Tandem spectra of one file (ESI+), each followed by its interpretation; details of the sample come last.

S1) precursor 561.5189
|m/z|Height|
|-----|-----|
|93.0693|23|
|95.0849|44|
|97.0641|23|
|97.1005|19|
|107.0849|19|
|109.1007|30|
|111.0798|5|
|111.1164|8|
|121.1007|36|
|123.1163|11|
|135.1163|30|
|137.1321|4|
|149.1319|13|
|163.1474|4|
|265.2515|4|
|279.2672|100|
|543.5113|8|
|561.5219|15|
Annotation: Tentative composition C37H69O3+. Estimated probability 0.87. RT 57.8 min.
Peak formulas, by exact mass: 561.5219 = precursor | 543.5113 = C37H67O2+ (loss of H2O) | 279.2672 = C19H35O+ | 265.2515 = C18H33O+ | 163.1474 = C12H19+ | 149.1319 = C11H17+ | 137.1321 = C10H17+ | 135.1163 = C10H15+ | 123.1163 = C9H15+ | 121.1007 = C9H13+ | 111.1164 = C8H15+ | 111.0798 = C7H11O+ | 109.1007 = C8H13+ | 107.0849 = C8H11+ | 97.1005 = C7H13+ | 97.0641 = C6H9O+ | 95.0849 = C7H11+ | 93.0693 = C7H9+

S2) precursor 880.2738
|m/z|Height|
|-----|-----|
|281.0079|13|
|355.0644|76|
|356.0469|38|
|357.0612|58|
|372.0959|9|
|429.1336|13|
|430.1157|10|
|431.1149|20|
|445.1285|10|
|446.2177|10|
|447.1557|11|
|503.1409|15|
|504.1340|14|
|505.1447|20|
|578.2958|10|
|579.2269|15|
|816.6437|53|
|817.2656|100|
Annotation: Unassigned. RT 57.9 min.

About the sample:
Organism or sample type: Homo sapiens
Acquired on: LTQ Orbitrap Velos
Preparation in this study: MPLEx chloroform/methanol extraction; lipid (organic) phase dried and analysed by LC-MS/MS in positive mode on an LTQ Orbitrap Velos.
Material: Calu-3 2B4 cells
Time: 0 hours
Treatment: MERS-CoV expressing RFP infection
Method: lipidomics, positive mode
Data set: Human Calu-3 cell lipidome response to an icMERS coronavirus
